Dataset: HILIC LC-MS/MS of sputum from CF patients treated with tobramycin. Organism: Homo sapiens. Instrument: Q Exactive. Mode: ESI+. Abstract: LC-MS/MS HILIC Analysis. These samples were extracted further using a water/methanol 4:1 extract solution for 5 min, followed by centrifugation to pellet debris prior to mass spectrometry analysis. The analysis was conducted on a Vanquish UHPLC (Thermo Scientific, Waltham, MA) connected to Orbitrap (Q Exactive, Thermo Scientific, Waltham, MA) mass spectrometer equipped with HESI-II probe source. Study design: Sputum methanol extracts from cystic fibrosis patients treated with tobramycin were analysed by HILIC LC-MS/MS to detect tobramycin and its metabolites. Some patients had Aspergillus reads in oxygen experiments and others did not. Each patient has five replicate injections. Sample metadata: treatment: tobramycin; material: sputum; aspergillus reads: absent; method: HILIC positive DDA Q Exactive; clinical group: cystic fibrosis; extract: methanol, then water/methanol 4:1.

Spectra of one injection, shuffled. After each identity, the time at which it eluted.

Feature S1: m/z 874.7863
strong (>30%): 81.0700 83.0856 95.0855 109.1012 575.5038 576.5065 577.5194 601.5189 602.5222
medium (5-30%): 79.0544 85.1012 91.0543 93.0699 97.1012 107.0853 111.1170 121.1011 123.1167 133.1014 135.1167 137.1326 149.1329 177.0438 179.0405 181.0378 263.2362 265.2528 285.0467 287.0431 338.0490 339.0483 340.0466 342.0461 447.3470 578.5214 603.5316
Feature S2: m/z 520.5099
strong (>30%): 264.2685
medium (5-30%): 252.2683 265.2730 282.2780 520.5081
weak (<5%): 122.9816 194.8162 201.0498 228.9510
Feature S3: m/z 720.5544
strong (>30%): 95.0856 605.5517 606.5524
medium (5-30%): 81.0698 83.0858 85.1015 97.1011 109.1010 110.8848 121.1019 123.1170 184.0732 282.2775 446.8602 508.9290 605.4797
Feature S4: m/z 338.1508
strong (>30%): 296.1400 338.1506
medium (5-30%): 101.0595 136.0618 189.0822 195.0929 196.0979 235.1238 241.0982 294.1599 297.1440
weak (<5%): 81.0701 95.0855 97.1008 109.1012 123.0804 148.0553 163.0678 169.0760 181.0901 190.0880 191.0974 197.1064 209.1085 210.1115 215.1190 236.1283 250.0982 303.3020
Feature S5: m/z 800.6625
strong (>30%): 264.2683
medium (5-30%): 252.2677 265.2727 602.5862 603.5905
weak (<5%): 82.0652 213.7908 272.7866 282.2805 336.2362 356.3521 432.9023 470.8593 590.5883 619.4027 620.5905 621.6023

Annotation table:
S1 (874.7863): Level 3: TG 52:3 | C55H100O6 | [M+NH4]+. Retention 0.6 min.
Annotated peaks: 79.0544 C6H7+ | 81.0700 C6H9+ | 83.0856 C6H11+ | 85.1012 C6H13+ | 91.0543 C7H7+ | 93.0699 C7H9+ | 95.0855 C7H11+ | 97.1012 C7H13+ | 107.0853 C8H11+ | 109.1012 C8H13+ | 111.1170 C8H15+ | 121.1011 C9H13+ | 123.1167 C9H15+ | 133.1014 C10H13+ | 135.1167 C10H15+ | 137.1326 C10H17+ | 149.1329 C11H17+ | 263.2362 C18H31O+ | 265.2528 C18H33O+ | 447.3470 C28H47O4+ | 575.5038 C37H67O4+ | 577.5194 C37H69O4+ | 601.5189 C39H69O4+
S2 (520.5099): ceramide; Cer 18:1;O2/16:0; C34H67NO3; [M+H-H2O]+. Retention 0.7 min.
Annotated peaks: 252.2683 C17H34N+ | 264.2685 C18H34N+ | 282.2780 C18H36NO+ | 520.5081 precursor
S3 (720.5544): Ion formula C39H79NO8P+; adduct and structure open. Retention 3.2 min.
Annotated peaks: 81.0698 C6H9+ | 83.0858 C6H11+ | 85.1015 C6H13+ | 95.0856 C7H11+ | 97.1011 C7H13+ | 109.1010 C8H13+ | 121.1019 C9H13+ | 123.1170 C9H15+ | 184.0732 C5H15NO4P+
S4 (338.1508): C16H21FN3O4+; most likely C16H20FN3O4 as [M+H]+. No structure assigned. Retention 0.7 min.
Annotated peaks: 101.0595 C5H9O2+ | 148.0553 C9H7FN+ | 169.0760 C11H9N2+ | 189.0822 C11H10FN2+ | 191.0974 C11H12FN2+ | 195.0929 C10H12FN2O+ | 209.1085 C11H14FN2O+ | 215.1190 C10H16FN2O2+ | 235.1238 C13H16FN2O+ | 241.0982 C11H14FN2O3+ (C5H7NO lost) | 294.1599 C15H21FN3O2+ (CO2 lost) | 296.1400 C14H19FN3O3+ (C2H2O lost) | 338.1506 precursor
S5 (800.6625): C46H90NO9+; most likely C46H89NO9 as [M+H]+. No structure assigned. Retention 0.7 min.
Annotated peaks: 252.2677 C17H34N+ | 264.2683 C18H34N+ | 602.5862 C40H76NO2+
